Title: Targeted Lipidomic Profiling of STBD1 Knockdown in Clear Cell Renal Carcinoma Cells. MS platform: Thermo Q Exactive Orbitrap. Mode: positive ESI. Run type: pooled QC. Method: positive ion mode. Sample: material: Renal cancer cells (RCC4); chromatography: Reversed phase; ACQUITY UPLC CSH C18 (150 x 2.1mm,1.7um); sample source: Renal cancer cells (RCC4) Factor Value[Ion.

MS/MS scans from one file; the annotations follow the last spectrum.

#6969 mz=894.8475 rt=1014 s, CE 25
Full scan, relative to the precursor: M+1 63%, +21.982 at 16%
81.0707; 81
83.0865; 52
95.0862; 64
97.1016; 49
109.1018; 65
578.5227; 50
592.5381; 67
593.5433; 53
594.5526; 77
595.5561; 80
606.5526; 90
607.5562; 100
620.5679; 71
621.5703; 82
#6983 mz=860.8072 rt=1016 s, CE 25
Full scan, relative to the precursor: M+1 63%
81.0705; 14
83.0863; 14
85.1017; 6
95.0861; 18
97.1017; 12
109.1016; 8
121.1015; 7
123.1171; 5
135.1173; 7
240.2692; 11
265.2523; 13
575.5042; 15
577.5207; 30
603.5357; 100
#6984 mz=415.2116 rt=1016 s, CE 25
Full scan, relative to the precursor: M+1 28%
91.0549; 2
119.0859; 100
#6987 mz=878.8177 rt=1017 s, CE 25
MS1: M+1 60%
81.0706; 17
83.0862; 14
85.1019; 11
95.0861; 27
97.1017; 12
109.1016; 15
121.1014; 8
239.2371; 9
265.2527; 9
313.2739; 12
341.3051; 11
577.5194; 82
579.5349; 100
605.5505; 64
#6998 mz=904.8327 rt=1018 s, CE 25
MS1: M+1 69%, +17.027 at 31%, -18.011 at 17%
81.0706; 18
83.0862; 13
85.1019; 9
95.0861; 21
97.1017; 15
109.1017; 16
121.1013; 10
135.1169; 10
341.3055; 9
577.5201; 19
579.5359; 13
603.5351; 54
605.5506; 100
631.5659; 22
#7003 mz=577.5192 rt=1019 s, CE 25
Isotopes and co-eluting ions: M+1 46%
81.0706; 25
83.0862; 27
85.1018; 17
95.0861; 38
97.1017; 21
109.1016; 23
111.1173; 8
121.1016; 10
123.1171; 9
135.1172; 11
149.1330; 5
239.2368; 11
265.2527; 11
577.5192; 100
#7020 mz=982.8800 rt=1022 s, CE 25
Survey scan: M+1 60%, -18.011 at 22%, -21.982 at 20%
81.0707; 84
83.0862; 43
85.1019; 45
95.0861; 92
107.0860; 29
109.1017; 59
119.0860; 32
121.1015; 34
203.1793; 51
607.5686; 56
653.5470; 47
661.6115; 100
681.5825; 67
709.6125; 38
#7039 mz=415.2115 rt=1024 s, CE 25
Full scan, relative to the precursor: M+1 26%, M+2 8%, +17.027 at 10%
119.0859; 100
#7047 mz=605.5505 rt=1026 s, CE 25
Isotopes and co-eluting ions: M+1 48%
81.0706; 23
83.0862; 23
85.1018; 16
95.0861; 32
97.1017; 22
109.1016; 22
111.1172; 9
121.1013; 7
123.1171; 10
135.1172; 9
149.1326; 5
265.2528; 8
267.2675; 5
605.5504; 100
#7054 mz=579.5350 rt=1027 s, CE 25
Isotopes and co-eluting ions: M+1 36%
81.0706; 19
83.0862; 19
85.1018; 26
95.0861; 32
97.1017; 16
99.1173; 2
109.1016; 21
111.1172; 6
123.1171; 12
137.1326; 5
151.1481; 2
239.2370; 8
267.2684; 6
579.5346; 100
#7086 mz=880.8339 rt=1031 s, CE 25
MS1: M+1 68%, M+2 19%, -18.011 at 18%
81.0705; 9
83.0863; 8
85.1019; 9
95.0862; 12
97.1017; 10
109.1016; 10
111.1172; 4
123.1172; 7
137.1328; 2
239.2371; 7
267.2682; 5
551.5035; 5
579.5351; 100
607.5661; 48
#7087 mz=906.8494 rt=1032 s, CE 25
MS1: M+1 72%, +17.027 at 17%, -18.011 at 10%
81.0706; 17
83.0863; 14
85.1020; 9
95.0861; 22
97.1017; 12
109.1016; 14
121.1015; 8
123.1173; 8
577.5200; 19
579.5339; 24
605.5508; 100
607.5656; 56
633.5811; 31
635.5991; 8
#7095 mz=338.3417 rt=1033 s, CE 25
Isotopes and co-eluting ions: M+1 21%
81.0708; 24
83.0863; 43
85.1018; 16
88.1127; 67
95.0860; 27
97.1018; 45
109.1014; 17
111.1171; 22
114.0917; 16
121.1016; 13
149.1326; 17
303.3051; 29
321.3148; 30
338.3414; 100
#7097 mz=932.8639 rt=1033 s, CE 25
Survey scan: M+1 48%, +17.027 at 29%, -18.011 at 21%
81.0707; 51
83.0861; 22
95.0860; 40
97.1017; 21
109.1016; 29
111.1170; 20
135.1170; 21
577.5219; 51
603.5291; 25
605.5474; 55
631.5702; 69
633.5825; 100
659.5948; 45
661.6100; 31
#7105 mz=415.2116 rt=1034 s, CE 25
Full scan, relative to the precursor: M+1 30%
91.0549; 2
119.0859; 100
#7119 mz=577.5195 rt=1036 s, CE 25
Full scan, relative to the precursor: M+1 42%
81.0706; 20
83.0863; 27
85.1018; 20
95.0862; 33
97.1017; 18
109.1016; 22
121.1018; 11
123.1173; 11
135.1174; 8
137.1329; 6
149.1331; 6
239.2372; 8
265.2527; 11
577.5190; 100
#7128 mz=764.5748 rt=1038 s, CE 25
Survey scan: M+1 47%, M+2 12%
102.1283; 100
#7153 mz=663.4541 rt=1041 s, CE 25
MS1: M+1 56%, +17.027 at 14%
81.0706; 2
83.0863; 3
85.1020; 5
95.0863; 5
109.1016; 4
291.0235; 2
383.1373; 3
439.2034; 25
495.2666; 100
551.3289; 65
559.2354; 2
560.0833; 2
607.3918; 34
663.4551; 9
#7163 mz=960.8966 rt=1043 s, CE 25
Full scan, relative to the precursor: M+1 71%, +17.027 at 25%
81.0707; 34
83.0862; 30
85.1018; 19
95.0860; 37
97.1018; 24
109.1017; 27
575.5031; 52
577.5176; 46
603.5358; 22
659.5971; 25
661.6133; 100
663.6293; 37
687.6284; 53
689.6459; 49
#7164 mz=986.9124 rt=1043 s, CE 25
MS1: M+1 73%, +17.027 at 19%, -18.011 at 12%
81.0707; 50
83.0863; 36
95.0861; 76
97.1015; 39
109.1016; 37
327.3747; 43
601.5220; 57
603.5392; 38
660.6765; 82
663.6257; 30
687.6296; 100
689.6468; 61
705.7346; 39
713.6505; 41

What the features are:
6969 (894.8475): Fragment formulas: 109.1018 C8H13+, 97.1016 C7H13+, 95.0862 C7H11+, 83.0865 C6H11+, 81.0707 C6H9+. The ion is C56H112NO6+. Likely class: Glycerolipids.
6983 (860.8072): Assigned ions: 603.5357 C39H71O4+, 577.5207 C37H69O4+, 95.0861 C7H11+. Likely formula C55H102O5 ([M+NH4]+, ion C55H106NO5+). Likely class: Glycerolipids.
6984 (415.2116): The ion is C24H31O6+.
Chance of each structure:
- Schizandrin, COc1cc2c(c(OC)c1OC)-c1c(cc(OC)c(OC)c1OC)CC(C)(O)C(C)C2 as [M+H-H2O]+ 27%
- CCc1ccc(C2OC3COC(c4ccc(CC)cc4)OC3C(C(O)CO)O2)cc1 as [M+H]+ 4%
- none of these 69%
6987 (878.8177): Lipid: TG 52:1 (C55H104O6, [M+NH4]+).
6998 (904.8327): Level 3: TG 54:2 | C57H106O6 | [M+NH4]+. Sum composition; the individual chains are not resolved.
7003 (577.5192): The ion is C37H69O4+. Likely class: Glycerolipids.
7020 (982.8800): triacylglycerol; TG 60:5; C63H112O6; [M+NH4]+. Only the total of carbons and double bonds is known.
7039 (415.2115): The ion is C24H31O6+.
Chance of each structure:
- Schizandrin, COc1cc2c(c(OC)c1OC)-c1c(cc(OC)c(OC)c1OC)CC(C)(O)C(C)C2 as [M+H-H2O]+ 30%
- Dimethyldibenzylidene sorbitol, Cc1ccc(C2OC3COC(c4ccc(C)c(C)c4)OC3C(C(O)CO)O2)cc1C as [M+H]+ 6%
- CCc1ccc(C2OC3COC(c4ccc(CC)cc4)OC3C(C(O)CO)O2)cc1 as [M+H]+ 4%
- none of these 60%
7047 (605.5505): The ion is C39H73O4+. Likely class: Glycerolipids.
7054 (579.5350): The ion is C37H71O4+. Likely class: Glycerolipids.
7086 (880.8339): Peaks explained: 109.1016 C8H13+, 97.1017 C7H13+, 95.0862 C7H11+, 81.0705 C6H9+. Level 3: TG 52:0 | C55H106O6 | [M+NH4]+.
7087 (906.8494): triacylglycerol; TG 54:1; C57H108O6; [M+NH4]+. Sum composition; the individual chains are not resolved.
7095 (338.3417): Peaks explained: 97.1018 C7H13+, 88.1127 C5H14N+. The ion is C22H44NO+. Likely class: Fatty Acyls.
7097 (932.8639): Assigned ions: 633.5825 C41H77O4+, 631.5702 C41H75O4+, 577.5219 C37H69O4+, 109.1016 C8H13+, 95.0860 C7H11+, 81.0707 C6H9+. triacylglycerol; TG 56:2; C59H110O6; [M+NH4]+. Only the total of carbons and double bonds is known.
7105 (415.2116): The ion is C24H31O6+.
Chance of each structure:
- Schizandrin, COc1cc2c(c(OC)c1OC)-c1c(cc(OC)c(OC)c1OC)CC(C)(O)C(C)C2 as [M+H-H2O]+ 27%
- CCc1ccc(C2OC3COC(c4ccc(CC)cc4)OC3C(C(O)CO)O2)cc1 as [M+H]+ 4%
- none of these 69%
7119 (577.5195): The ion is C37H69O4+. Likely class: Glycerolipids.
7128 (764.5748): Unassigned.
7153 (663.4541): Losses: C4H8 (butene) to 607.3918. Tris(2,4-di-tert-butylphenyl)phosphate, C42H63O4P, [M+H]+, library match (level 2). SMILES CC(C)(C)c1ccc(OP(=O)(Oc2ccc(C(C)(C)C)cc2C(C)(C)C)Oc2ccc(C(C)(C)C)cc2C(C)(C)C)c(C(C)(C)C)c1 Regioisomers cannot be ruled out by MS2. (Organic phosphoric acids and derivatives)
7163 (960.8966): triacylglycerol; TG 58:2; C61H114O6; [M+NH4]+.
7164 (986.9124): Fragments: 689.6468 C45H85O4+, 687.6296 C45H83O4+, 601.5220 C39H69O4+, 97.1015 C7H13+, 95.0861 C7H11+, 81.0707 C6H9+. Lipid: TG 60:3 (C63H116O6, [M+NH4]+).
